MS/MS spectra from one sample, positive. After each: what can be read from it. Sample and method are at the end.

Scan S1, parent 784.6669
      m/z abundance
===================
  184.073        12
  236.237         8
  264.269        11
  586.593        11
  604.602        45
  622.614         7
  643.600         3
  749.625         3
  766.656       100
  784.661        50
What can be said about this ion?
Peaks explained: 766.656 C46H88NO7+, 604.602 C40H78NO2+, 264.269 C18H34N+. Level 3: C46H89NO8 | [M+H]+ | HexCer 40:1;O2 or isomer. Only the total of carbons and double bonds is known. Retention 7.9 min.

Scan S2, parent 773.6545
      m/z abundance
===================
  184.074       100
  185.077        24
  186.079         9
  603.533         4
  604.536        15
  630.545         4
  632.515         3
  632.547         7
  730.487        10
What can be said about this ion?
Level 3: SM 39:1;O2 | C44H89N2O6P | [M+H]+. Retention 6.9 min.

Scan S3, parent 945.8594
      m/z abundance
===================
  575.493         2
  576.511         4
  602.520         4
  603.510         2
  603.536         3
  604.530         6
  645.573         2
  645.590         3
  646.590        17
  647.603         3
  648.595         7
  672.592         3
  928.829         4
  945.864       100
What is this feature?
The ion is C59H113N2O6+. Another ion of the same compound would help confirm this. Confidence 0.97. Retention 10.8 min.

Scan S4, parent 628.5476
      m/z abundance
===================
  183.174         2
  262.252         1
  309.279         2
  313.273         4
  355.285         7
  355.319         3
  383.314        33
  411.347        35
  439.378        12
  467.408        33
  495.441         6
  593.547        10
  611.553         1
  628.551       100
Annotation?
Tentative composition C37H74NO6+. Retention 8.2 min.

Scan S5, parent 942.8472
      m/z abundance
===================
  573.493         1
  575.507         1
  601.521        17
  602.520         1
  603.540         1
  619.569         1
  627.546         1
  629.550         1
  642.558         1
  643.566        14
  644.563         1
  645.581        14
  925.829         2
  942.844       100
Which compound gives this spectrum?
Peaks explained: 645.581 C42H77O4+, 643.566 C42H75O4+, 629.550 C41H73O4+, 601.521 C39H69O4+. [M+NH4]+ of TG 57:4, C60H108O6 (rule-based lipid annotation). Sum composition; the individual chains are not resolved. Retention 10.8 min.

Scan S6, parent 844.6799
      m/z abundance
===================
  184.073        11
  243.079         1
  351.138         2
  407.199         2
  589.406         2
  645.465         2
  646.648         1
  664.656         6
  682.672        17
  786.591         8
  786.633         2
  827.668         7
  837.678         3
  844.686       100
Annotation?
PC 40:1, C48H94NO8P, [M+H]+; phosphatidylcholine by its class-specific fragments. Only the total of carbons and double bonds is known. Retention 8.3 min.

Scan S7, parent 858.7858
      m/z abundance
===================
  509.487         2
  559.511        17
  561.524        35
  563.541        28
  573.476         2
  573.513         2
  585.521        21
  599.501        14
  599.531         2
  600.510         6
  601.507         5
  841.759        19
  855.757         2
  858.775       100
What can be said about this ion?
Tentative composition C55H104NO5+. Retention 10.6 min.

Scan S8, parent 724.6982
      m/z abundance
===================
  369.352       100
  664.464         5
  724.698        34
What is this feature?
Lipid: CE 22:1 (C49H86O2, [M+NH4]+). Double-bond position and branching are not determined. Retention 11.6 min.

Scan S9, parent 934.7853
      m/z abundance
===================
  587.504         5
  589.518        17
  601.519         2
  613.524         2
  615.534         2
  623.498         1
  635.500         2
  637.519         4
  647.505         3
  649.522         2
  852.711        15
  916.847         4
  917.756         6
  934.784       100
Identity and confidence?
Fragment formulas: 852.711 C54H94NO6+, 589.518 C38H69O4+, 587.504 C38H67O4+. The ion is C60H104NO6+. Confidence 0.99. Retention 10.1 min.

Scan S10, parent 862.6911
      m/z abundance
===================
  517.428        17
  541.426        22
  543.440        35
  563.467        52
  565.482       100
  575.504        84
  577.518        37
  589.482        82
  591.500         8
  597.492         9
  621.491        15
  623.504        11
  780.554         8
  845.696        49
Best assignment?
triacylglycerol; TG 52:9; C55H88O6; [M+NH4]+. Sum composition; the individual chains are not resolved. Retention 9.3 min.

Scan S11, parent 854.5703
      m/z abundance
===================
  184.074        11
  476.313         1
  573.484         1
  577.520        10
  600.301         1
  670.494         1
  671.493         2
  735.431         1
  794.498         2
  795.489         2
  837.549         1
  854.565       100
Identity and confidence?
phosphatidylcholine; PC 42:10; C50H80NO8P; [M+H]+. Only the total of carbons and double bonds is known. Retention 5.7 min.

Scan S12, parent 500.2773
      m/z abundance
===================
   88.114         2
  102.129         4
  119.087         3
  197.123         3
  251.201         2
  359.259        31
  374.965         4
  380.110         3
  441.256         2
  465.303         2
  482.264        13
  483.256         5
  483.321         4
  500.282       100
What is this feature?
LPE 20:5, C25H42NO7P, [M+H]+; lysophosphatidylethanolamine by its class-specific fragments. The chain is known only by its carbons and double bonds. Retention 1.0 min.

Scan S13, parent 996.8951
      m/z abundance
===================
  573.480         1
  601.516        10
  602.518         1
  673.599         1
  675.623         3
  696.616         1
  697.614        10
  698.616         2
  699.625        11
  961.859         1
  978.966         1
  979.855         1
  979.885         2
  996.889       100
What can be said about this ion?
Fragment formulas: 697.614 C46H81O4+, 696.616 C42H82NO6+. [M+NH4]+ of TG 61:5, C64H114O6 (rule-based lipid annotation). Sum composition; the individual chains are not resolved. Retention 11.1 min.

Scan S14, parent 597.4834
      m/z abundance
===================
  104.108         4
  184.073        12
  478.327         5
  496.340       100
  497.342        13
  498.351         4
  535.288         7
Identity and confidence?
Unassigned. Retention 1.5 min.

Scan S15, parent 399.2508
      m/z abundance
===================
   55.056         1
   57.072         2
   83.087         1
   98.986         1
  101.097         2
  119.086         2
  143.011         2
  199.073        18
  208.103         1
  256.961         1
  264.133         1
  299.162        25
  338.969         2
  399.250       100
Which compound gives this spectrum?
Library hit: Tri(butoxyethyl)phosphate; C18H39O7P; [M+H]+; CCCCOCCOP(=O)(OCCOCCCC)OCCOCCCC. Alternative with the same formula: CCCCOC(C)OP(=O)(OC(C)OCCCC)OC(C)OCCCC. Retention 1.2 min.

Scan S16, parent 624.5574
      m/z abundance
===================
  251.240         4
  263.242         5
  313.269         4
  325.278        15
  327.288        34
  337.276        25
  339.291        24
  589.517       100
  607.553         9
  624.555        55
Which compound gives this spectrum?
The ion is C38H74NO5+. Confidence 1.00. Retention 7.8 min.

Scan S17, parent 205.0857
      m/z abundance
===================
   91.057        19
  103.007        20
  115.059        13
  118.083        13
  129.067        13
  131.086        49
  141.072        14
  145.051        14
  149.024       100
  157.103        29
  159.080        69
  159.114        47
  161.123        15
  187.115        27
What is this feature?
Peaks explained: 159.080 C11H11O+, 149.024 C8H5O3+, 131.086 C10H11+. The ion is C12H13O3+. Confidence 0.98. Retention 1.1 min.

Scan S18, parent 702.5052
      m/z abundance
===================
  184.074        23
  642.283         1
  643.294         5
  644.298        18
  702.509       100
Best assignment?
PC 30:2, C38H72NO8P, [M+H]+; phosphatidylcholine by its class-specific fragments. Only the total of carbons and double bonds is known. Retention 4.8 min.

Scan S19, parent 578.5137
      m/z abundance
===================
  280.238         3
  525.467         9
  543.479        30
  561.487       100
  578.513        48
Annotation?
C36H68NO4+; most likely C36H64O4 as [M+NH4]+. No structure assigned. Confidence 0.87. Retention 4.2 min.
Possible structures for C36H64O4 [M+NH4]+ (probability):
  CCCCCCC1C=CC(CCCCCCCC(=O)O)C(C=CCCCCCCCC(=O)O)C1CCCCCC (30%)
  CCCCCC=CCC1C(CCCCCC)C=CC(CCCCCCCC(=O)O)C1CCCCCCCC(=O)O (13%)
  CCCCCC1C=CC(CCCCCCCCC(=O)O)C(C=CCCCCCCCCC(=O)O)C1CCCCC (9%)
  not listed (48%)

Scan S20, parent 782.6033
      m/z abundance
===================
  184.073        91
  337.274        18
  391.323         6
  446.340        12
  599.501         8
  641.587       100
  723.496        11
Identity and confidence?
Fragments: 641.587 C43H77O3+, 446.340 C24H49NO4P+, 337.274 C21H37O3+, 184.073 C5H15NO4P+. Precursor ion composition C45H85NO7P+; no structure assigned. Retention 7.9 min.

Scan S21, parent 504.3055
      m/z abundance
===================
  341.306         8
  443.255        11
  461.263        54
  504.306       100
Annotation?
LPE 18:0, C23H48NO7P, [M+Na]+ (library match). Branching and the place of the chain on the backbone are not determined. Retention 2.5 min.

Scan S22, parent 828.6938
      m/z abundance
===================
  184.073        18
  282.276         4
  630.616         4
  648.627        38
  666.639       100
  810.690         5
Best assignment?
Fragment formulas: 666.639 C42H84NO4+, 648.627 C42H82NO3+. C48H94NO9+; most likely C48H93NO9 as [M+H]+. No structure assigned. Confidence 0.97. Retention 7.6 min.

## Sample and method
Source: Homo sapiens
Sample: treatment: rest; method: reversed-phase LC-MS, positive mode, QTOF; material: plasma; clinical group: healthy control
Dataset: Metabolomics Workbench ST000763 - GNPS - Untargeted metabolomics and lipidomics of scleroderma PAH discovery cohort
